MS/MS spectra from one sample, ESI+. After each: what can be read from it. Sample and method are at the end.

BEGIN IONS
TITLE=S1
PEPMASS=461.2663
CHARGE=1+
335.2582 100 C21H35O3+
336.2607 22
135.1151 13
127.0178 9
95.0876 9
261.2233 9 C18H29O+
183.0431 8 C5H12O5P+
133.1007 8 C10H13+
155.0111 8 C3H8O5P+
98.9836 7 H4O4P+
107.0845 6
121.1016 6 C9H13+
111.0788 5
109.1027 4
END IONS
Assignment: C23H42O7P+; most likely C23H41O7P as [M+H]+. No structure assigned. Likely class: Glycerophospholipids. RT 7.1 min.
Structure candidates for C23H41O7P [M+H]+, most likely first: CCC=CCC=CCC=CCCCCCCCC(=O)OCC(O)COP(=O)(O)OCC: 0.44 | CCC=CCC=CCC=CCCCCCCCC(=O)OC(CO)COP(=O)(O)OCC (in silico): 0.04 | not listed: 0.52

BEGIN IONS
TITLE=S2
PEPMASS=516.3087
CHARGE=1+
184.0738 100 C5H15NO4P+
516.3043 15 precursor
104.1077 14 C5H14NO+
185.0768 7
125.0009 6 C2H6O4P+
86.0980 5
498.2980 3
333.2438 2
END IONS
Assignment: lysophosphatidylcholine; LPC 18:4; C26H46NO7P; [M+H]+. RT 6.3 min.

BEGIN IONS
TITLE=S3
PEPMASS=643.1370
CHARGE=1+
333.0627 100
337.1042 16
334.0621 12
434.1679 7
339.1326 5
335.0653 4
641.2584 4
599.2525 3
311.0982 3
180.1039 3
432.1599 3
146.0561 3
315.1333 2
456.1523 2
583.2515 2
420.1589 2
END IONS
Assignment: Composition C24H28N8NaO8S2+; not identified further. RT 4.4 min.

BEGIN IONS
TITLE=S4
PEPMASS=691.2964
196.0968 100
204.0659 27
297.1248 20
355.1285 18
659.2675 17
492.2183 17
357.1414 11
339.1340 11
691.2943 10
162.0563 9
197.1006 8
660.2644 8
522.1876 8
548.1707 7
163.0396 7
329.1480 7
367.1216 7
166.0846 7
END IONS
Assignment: No confident match or formula. RT 4.4 min.

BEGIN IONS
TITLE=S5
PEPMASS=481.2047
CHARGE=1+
481.2036 100 precursor
437.2157 83 C21H34NaO8+
395.2042 42 C19H32NaO7+
438.2195 19
233.1509 10 C13H22NaO2+
429.1813 10
396.2089 8
419.2044 7 C21H32NaO7+
479.1868 6
411.1696 6
377.1970 5 C21H29O6+
271.0407 5
193.1602 4 C13H21O+
430.1851 4
435.2028 4
275.1617 4 C15H24NaO3+
439.2187 2
412.1700 2
END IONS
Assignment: C22H34NaO10+; most likely C22H34O10 as [M+Na]+. No structure assigned. RT 4.3 min.

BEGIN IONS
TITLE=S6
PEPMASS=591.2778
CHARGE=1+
591.2789 100 precursor
289.0524 27 C9H14NaO9+
547.2894 8 C28H44NaO9+
245.0671 5 C10H13O7+
548.2962 5
END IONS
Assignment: Composition C29H44NaO11+; not identified further. Likely class: Prenol lipids. RT 5.3 min.

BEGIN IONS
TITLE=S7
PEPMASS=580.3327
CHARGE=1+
332.2800 100 C18H38NO4+
580.3339 61 precursor
314.2701 42 C18H36NO3+
296.2578 29 C18H34NO2+
127.0395 20 C6H7O3+
333.2829 19
278.2481 16 C18H32NO+
315.2758 13
297.2650 7
159.0344 6
336.2576 5
121.0259 5
145.0486 5
562.3226 5 C27H48NO11+
310.1113 5
536.3422 4 C26H50NO10+
121.0985 4
145.0996 4
END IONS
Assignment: C27H50NO12+; most likely C27H49NO12 as [M+H]+. No structure assigned. RT 4.6 min.

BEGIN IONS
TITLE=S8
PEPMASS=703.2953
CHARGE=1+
657.2532 100 C33H36F3N4O7+
639.2424 61 C33H34F3N4O6+
685.2871 51 C35H40F3N4O7+
703.2947 49 precursor
357.1458 49
536.2427 48
658.2599 33
490.1601 31
578.2476 30
458.1335 28 C23H19F3N3O4+
579.2530 26
686.2861 24
411.1536 23
383.1213 21
355.1276 21
537.2438 21
625.2301 21 C32H32F3N4O6+
331.1665 20
END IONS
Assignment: Formula C35H41F3N4O8 ([M+H]+), rings plus double bonds: 16. No structure assigned. RT 4.7 min.

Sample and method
Source given for the study: food metagenome
Instrument: maXis
Preparation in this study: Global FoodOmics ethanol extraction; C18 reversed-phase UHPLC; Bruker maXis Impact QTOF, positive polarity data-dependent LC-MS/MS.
Extract: ethanol
Material: borage blue leaf
Setting: food
Method: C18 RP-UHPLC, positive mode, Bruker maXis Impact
Food type: Borage
Title: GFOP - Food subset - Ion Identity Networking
